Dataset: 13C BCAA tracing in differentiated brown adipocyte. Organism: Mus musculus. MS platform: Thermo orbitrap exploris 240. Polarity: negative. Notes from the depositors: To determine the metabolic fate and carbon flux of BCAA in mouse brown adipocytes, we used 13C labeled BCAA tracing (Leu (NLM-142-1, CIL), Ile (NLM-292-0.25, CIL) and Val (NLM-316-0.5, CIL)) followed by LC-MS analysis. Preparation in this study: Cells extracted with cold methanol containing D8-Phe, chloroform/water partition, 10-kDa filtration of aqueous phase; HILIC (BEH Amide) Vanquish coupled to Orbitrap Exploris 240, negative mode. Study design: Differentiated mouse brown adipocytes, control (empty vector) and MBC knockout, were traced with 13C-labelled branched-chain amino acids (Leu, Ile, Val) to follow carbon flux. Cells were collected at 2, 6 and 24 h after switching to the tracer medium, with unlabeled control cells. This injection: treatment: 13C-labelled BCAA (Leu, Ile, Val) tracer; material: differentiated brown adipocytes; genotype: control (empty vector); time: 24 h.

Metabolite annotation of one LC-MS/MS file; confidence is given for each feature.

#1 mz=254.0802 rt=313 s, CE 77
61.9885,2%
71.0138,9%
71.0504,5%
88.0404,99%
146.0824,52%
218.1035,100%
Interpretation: C9H17NO5, seen as [M+Cl]-; assigned to pantothenic acid, CC(C)(CO)C(O)C(=O)NCCC(=O)O. Class: Organooxygen compounds.
Chance of each structure for C9H17NO5 [M+Cl]-: 0.97 pantothenic acid, CC(C)(CO)C(O)C(=O)NCCC(=O)O; 0.03 something else
Peak formulas, by exact mass: 71.0138: C3H3O2-; 71.0504: C4H7O-; 88.0404: C3H6NO2-; 146.0824: C6H12NO3-; 218.1035: C9H16NO5- (HCl lost)

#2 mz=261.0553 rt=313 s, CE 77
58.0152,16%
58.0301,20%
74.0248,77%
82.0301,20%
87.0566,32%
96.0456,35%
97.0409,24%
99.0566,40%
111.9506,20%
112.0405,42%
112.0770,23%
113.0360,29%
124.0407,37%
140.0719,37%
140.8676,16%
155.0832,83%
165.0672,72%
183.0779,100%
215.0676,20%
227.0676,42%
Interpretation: Likely formula C9H14N2O5S ([M-H]-, ion C9H13N2O5S-).
Chance of each structure for C9H14N2O5S [M-H]-: 0.18 O=CCCC(=O)NC(CS)C(=O)NCC(=O)O (in silico); 0.82 something else
Peak formulas, by exact mass: 58.0301: C2H4NO-; 74.0248: C2H4NO2-; 82.0301: C4H4NO-; 87.0566: C3H7N2O-; 96.0456: C5H6NO-; 97.0409: C4H5N2O-; 99.0566: C4H7N2O-; 112.0405: C5H6NO2-; 112.0770: C6H10NO-; 113.0360: C4H5N2O2-; 124.0407: C6H6NO2-; 140.0719: C7H10NO2-; 155.0832: C7H11N2O2-; 165.0672: C8H9N2O2- (CH4O3S lost); 183.0779: C8H11N2O3- (CH2O2S lost); 215.0676: C8H11N2O5- (CH2S lost); 227.0676: C9H11N2O5- (H2S lost)

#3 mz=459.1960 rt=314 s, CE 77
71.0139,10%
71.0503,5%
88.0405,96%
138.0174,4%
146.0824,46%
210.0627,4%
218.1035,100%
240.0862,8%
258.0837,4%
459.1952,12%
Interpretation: Ion formula C18H32N2NaO10-; adduct and structure open. This ion alone may not settle the call.
Peak formulas, by exact mass: 71.0139: C3H3O2-; 71.0503: C4H7O-; 88.0405: C3H6NO2-; 138.0174: C4H5NNaO3-; 146.0824: C6H12NO3-; 210.0627: C6H12NO7-; 218.1035: C9H16NO5-; 240.0862: C9H15NNaO5-; 258.0837: C7H16NO9-; 459.1952: C18H32N2NaO10- precursor

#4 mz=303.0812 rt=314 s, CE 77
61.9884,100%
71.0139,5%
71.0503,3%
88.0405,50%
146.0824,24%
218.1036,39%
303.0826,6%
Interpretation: Ion formula C9H16N2NaO8-; adduct and structure open. This ion alone may not settle the call.
Peak formulas, by exact mass: 71.0139: C3H3O2-; 88.0405: C3H6NO2-; 146.0824: C6H12NO3-; 303.0826: C9H16N2NaO8- precursor

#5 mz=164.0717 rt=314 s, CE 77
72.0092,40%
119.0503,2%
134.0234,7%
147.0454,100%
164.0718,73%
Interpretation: C9H11NO2, seen as [M-H]-; assigned to Phenylalanine, NC(Cc1ccccc1)C(=O)O. Class: Carboxylic acids and derivatives.
Chance of each structure for C9H11NO2 [M-H]-: 0.96 Phenylalanine, NC(Cc1ccccc1)C(=O)O; 0.04 something else
Peak formulas, by exact mass: 72.0092: C2H2NO2- (C7H8 lost); 147.0454: C9H7O2- (NH3 lost); 164.0718: C9H10NO2- precursor

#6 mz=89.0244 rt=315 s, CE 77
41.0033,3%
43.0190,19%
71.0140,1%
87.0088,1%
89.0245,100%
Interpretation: Ion formula C3H5O3-; adduct and structure open. May be an in-source fragment.
Peak formulas, by exact mass: 41.0033: C2HO- (CH4O2 lost); 43.0190: C2H3O- (CH2O2 lost); 71.0140: C3H3O2- (H2O lost); 89.0245: C3H5O3- precursor

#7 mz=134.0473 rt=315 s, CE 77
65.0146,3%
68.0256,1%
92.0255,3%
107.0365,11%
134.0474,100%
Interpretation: Ion formula C5H4N5-; adduct and structure open.
Peak formulas, by exact mass: 65.0146: C3HN2- (C2H3N3 lost); 92.0255: C4H2N3- (CH2N2 lost); 107.0365: C4H3N4- (HCN lost); 134.0474: C5H4N5- precursor

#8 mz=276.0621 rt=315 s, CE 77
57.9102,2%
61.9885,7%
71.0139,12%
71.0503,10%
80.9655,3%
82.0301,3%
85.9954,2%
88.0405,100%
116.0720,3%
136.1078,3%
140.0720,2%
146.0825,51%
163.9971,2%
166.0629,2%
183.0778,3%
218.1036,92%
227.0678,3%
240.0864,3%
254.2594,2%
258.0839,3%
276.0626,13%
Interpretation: Ion formula C9H16ClNNaO5-; adduct and structure open. This ion alone may not settle the call.
Peak formulas, by exact mass: 71.0139: C3H3O2-; 71.0503: C4H7O-; 88.0405: C3H6NO2-; 146.0825: C6H12NO3-; 218.1036: C9H16NO5- (ClNa lost); 276.0626: C9H16ClNNaO5- precursor

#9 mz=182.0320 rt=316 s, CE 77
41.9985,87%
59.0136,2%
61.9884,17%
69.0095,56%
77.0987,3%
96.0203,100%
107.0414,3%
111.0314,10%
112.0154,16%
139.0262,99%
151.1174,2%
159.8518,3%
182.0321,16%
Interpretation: Ion formula C5H4N5O3-; adduct and structure open.
Peak formulas, by exact mass: 41.9985: CNO-; 69.0095: C2HN2O-; 96.0203: C3H2N3O- (C2H2N2O2 lost); 112.0154: C3H2N3O2- (C2H2N2O lost); 139.0262: C4H3N4O2- (HNCO lost); 182.0321: C5H4N5O3- precursor

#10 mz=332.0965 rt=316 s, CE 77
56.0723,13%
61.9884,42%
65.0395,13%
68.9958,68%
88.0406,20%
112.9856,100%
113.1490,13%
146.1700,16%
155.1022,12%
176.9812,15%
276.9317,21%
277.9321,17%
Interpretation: Ion formula C11H17F3NO7-; adduct and structure open. This ion alone may not settle the call.
Peak formulas, by exact mass: 65.0395: C5H5-; 68.9958: CF3-; 88.0406: C3H6NO2-; 112.9856: C2F3O2-

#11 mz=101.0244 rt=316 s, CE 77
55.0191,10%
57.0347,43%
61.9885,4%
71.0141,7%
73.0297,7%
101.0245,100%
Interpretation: Ion formula C4H5O3-; adduct and structure open.
Peak formulas, by exact mass: 55.0191: C3H3O- (CH2O2 lost); 57.0347: C3H5O- (CO2 lost); 71.0141: C3H3O2- (CH2O lost); 73.0297: C3H5O2- (CO lost); 101.0245: C4H5O3- precursor

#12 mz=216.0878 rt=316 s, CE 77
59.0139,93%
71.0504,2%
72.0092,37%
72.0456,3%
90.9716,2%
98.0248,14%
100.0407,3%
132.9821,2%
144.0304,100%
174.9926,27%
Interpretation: Likely formula C9H15NO5 ([M-H]-, ion C9H14NO5-).
Peak formulas, by exact mass: 59.0139: C2H3O2-; 72.0092: C2H2NO2-; 98.0248: C4H4NO2-; 144.0304: C5H6NO4- (C4H8O lost)

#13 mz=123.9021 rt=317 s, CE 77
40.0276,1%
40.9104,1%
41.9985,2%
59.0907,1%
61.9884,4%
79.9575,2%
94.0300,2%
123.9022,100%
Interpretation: No confident match or formula.

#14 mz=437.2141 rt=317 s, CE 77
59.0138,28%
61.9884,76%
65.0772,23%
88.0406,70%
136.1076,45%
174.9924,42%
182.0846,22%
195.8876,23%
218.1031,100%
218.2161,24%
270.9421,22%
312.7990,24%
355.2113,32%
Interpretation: Ion formula C18H33N2O10-; adduct and structure open. This ion alone may not settle the call.
Peak formulas, by exact mass: 59.0138: C2H3O2-; 88.0406: C3H6NO2-; 182.0846: C12H10N2-•; 218.1031: C9H16NO5-

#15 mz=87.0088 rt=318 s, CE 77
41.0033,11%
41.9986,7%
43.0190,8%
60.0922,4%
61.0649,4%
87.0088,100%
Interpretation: Ion formula C3H3O3-; adduct and structure open. May be an in-source fragment.
Peak formulas, by exact mass: 41.0033: C2HO- (CH2O2 lost); 43.0190: C2H3O- (CO2 lost); 87.0088: C3H3O3- precursor

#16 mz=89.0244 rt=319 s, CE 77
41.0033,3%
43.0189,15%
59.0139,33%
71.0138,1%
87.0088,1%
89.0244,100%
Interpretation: Ion formula C3H5O3-; adduct and structure open.
Peak formulas, by exact mass: 41.0033: C2HO- (CH4O2 lost); 43.0189: C2H3O- (CH2O2 lost); 59.0139: C2H3O2- (CH2O lost); 89.0244: C3H5O3- precursor

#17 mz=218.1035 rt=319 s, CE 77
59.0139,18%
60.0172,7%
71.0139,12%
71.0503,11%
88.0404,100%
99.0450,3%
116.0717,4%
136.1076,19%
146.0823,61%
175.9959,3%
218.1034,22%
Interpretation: [M-H]-, C9H17NO5, CC(C)(CO)C(O)C(=O)NCCC(=O)O, pantothenic acid [level 2]. (Organic oxygen compounds / Organooxygen compounds).
Peak formulas, by exact mass: 59.0139: C2H3O2- acetate or sugar cross-ring ion; 71.0139: C3H3O2-; 71.0503: C4H7O-; 88.0404: C3H6NO2-; 99.0450: C5H7O2-; 116.0717: C5H10NO2-; 146.0823: C6H12NO3- (C3H4O2 lost); 218.1034: C9H16NO5- precursor

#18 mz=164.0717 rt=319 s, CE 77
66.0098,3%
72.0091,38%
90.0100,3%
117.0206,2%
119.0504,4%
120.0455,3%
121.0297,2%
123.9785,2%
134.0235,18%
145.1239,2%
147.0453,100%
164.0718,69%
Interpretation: Ion formula C9H10NO2-; adduct and structure open. Class: Carboxylic acids and derivatives. May be an in-source fragment.
Peak formulas, by exact mass: 72.0091: C2H2NO2- (C7H8 lost); 147.0453: C9H7O2- (NH3 lost); 164.0718: C9H10NO2- precursor

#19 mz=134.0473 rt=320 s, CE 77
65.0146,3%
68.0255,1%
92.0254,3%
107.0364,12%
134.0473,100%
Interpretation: C5H5N5, seen as [M-H]-; assigned to Adenine, Nc1nc[nH]c2ncnc1-2.
Chance of each structure for C5H5N5 [M-H]-: 0.95 Adenine, Nc1nc[nH]c2ncnc1-2; 0.05 something else
Peak formulas, by exact mass: 65.0146: C3HN2- (C2H3N3 lost); 92.0254: C4H2N3- (CH2N2 lost); 107.0364: C4H3N4- (HCN lost); 134.0473: C5H4N5- precursor

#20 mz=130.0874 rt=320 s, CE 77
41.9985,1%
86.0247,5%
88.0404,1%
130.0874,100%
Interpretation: Ion formula C6H12NO2-; adduct and structure open. May be an in-source fragment.
Peak formulas, by exact mass: 41.9985: CNO- (C5H12O lost); 86.0247: C3H4NO2- (C3H8 lost); 88.0404: C3H6NO2- (C3H6 lost); 130.0874: C6H12NO2- precursor
